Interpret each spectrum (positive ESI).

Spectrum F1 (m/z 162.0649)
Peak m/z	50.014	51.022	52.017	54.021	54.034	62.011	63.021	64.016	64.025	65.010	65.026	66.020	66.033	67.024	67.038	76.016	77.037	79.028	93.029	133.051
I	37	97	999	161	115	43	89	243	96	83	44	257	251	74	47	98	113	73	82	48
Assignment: Likely formula C8H7N3O ([M+H]+, ion C8H8N3O+). Confidence 0.93. Retention 53 s.
Peak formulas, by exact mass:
- 51.022: C4H3+ loss of C4H5N3O
- 52.017: C3H2N+ loss of C5H6N2O
- 54.034: C3H4N+ loss of C5H4N2O
- 63.021: C5H3+ loss of C3H5N3O
- 66.033: C4H4N+ loss of C4H4N2O
- 77.037: C6H5+ loss of C2H3N3O
- 79.028: C4H3N2+ loss of C4H5NO

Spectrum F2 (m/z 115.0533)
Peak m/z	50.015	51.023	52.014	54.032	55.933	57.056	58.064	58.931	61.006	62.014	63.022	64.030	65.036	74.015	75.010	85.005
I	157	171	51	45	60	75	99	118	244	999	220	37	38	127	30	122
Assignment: Composition C9H7+; not identified further. Possibly formed in the source. Confidence 0.93. Retention 69 s.
Peak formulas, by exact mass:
- 51.023: C4H3+ loss of C5H4
- 63.022: C5H3+ loss of C4H4

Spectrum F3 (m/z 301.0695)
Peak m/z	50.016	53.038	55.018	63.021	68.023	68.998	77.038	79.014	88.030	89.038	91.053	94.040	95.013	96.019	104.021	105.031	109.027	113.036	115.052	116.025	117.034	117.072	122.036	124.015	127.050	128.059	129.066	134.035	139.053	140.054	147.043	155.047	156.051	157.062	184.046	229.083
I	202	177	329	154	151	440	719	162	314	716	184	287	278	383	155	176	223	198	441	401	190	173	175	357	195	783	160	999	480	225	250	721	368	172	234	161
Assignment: Composition C16H13O6+; not identified further. Confidence 1.00. Retention 84 s.
Peak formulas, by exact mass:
- 53.038: C4H5+
- 55.018: C3H3O+
- 68.998: C3HO2+
- 77.038: C6H5+
- 89.038: C7H5+
- 91.053: C7H7+
- 95.013: C5H3O2+
- 109.027: C6H5O2+ loss of C10H8O4
- 117.034: C8H5O+ loss of C8H8O5
- 139.053: C11H7+ loss of C5H6O6
- 147.043: C9H7O2+ loss of C7H6O4
- 155.047: C11H7O+ loss of C5H6O5
- 229.083: C14H13O3+ loss of C2O3

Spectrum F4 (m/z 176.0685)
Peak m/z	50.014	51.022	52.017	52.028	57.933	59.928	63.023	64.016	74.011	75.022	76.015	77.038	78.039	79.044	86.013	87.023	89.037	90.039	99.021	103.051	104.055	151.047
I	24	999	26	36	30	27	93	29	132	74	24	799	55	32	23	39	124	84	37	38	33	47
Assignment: Composition C10H10NO2+; not identified further. Confidence 1.00. Retention 88 s.
Peak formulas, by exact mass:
- 51.022: C4H3+ loss of C6H7NO2
- 63.023: C5H3+ loss of C5H7NO2
- 77.038: C6H5+ loss of C4H5NO2
- 89.037: C7H5+ loss of C3H5NO2

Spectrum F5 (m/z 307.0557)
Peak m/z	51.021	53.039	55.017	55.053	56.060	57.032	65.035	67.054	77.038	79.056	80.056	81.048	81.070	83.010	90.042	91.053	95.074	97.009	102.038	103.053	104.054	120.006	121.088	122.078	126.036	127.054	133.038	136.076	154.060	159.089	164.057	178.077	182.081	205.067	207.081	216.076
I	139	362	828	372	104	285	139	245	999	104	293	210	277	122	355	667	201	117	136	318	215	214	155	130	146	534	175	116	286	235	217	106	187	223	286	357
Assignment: Composition C16H12NaO5+; not identified further. This ion alone may not settle the call. Confidence 0.93. Retention 93 s.
Peak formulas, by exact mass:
- 53.039: C4H5+
- 55.017: C3H3O+
- 55.053: C4H7+
- 57.032: C3H5O+
- 67.054: C5H7+
- 77.038: C6H5+
- 83.010: C2H4NaO2+
- 127.054: C10H7+ loss of C6H5NaO5

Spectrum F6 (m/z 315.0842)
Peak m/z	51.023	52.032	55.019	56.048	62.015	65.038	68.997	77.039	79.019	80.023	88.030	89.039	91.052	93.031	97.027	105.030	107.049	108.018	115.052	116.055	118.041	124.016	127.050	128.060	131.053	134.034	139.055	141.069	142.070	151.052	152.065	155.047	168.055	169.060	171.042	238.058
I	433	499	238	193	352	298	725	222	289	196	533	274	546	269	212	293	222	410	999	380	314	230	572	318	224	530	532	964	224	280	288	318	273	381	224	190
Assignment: Composition C17H15O6+; not identified further. Confidence 0.96. Retention 94 s.
Peak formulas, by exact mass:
- 51.023: C4H3+
- 55.019: C3H3O+
- 65.038: C5H5+
- 68.997: C3HO2+
- 77.039: C6H5+
- 79.019: C5H3O+
- 89.039: C7H5+
- 97.027: C5H5O2+
- 107.049: C7H7O+
- 115.052: C9H7+
- 139.055: C11H7+ loss of C6H8O6
- 141.069: C11H9+ loss of C6H6O6
- 151.052: C12H7+ loss of C5H8O6
- 171.042: C11H7O2+ loss of C6H8O4

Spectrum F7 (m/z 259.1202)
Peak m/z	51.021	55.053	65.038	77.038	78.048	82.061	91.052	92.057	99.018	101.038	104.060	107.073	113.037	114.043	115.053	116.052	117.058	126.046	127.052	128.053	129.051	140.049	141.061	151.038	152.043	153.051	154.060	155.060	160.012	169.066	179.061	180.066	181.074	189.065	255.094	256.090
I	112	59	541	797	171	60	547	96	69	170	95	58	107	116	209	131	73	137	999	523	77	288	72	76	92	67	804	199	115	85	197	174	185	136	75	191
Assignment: Likely formula C18H14N2 ([M+H]+, ion C18H15N2+). Confidence 0.94. Retention 95 s.
Structure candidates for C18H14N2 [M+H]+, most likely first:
- 1-benzyl-9H-pyrido[3,4-b]indole, c1ccc(Cc2nccc3c2[nH]c2ccccc23)cc1, p=0.09
- Marinoquinoline C, c1ccc(Cc2nc3ccccc3c3cc[nH]c23)cc1, p=0.04
- something else, p=0.87
Peak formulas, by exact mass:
- 51.021: C4H3+
- 55.053: C4H7+
- 65.038: C5H5+ loss of C13H10N2
- 77.038: C6H5+ loss of C12H10N2
- 101.038: C8H5+ loss of C10H10N2
- 113.037: C9H5+ loss of C9H10N2
- 115.053: C9H7+ loss of C9H8N2
- 127.052: C10H7+ loss of C8H8N2
- 140.049: C10H6N+ loss of C8H9N
- 155.060: C10H7N2+ loss of C8H8
- 179.061: C12H7N2+ loss of C6H8
- 181.074: C12H9N2+ loss of C6H6

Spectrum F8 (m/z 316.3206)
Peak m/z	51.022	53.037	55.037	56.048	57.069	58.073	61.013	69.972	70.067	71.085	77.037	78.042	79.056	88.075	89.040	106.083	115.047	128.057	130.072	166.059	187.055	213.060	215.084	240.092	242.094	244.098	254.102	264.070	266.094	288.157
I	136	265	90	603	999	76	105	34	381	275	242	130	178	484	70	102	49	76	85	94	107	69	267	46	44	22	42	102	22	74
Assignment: Composition C19H42NO2+; not identified further. Class: Fatty Acyls. Confidence 0.91. Retention 138 s.
Peak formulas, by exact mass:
- 51.022: C4H3+
- 53.037: C4H5+
- 57.069: C4H9+
- 71.085: C5H11+

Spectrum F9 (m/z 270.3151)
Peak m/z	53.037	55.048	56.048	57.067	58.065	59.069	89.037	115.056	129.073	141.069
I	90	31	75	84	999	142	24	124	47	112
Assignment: Composition C18H40N+; not identified further. Class: Organonitrogen compounds. Confidence 0.99. Retention 151 s.
Structure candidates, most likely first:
- Dimethyldioctylammonium, CCCCCCCC[N+](C)(C)CCCCCCCC as [M]+, p=0.10
- N,N-dimethylhexadecan-1-amine, CCCCCCCCCCCCCCCCN(C)C as [M+H]+, p=0.08
- something else, p=0.82
Peak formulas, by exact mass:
- 58.065: C3H8N+

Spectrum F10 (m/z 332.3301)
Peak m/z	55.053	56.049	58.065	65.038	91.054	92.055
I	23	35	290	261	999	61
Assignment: Composition C23H42N+; not identified further. Class: Benzene and substituted derivatives. Confidence 0.99. Retention 176 s.
Peak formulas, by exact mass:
- 58.065: C3H8N+
- 65.038: C5H5+
- 91.054: C7H7+

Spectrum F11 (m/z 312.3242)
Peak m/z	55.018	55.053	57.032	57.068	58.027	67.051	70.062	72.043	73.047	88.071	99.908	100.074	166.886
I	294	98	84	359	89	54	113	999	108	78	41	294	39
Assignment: Likely formula C20H41NO ([M+H]+, ion C20H42NO+). Class: Fatty Acyls. Confidence 0.97. Retention 210 s.
Structure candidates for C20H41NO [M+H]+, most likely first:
- N,N-dimethyloctadecanamide, CCCCCCCCCCCCCCCCCC(=O)N(C)C, p=0.43
- something else, p=0.57
Peak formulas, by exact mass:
- 55.018: C3H3O+
- 55.053: C4H7+
- 57.032: C3H5O+
- 57.068: C4H9+
- 58.027: C2H4NO+
- 72.043: C3H6NO+
- 100.074: C5H10NO+

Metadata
Organism or sample type: Antarctic bacteria
Mass spectrometer: Agilent QTOF
Study: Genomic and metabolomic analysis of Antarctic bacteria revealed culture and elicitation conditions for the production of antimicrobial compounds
Keywords: Metabolome, Antarctic, Bacteria
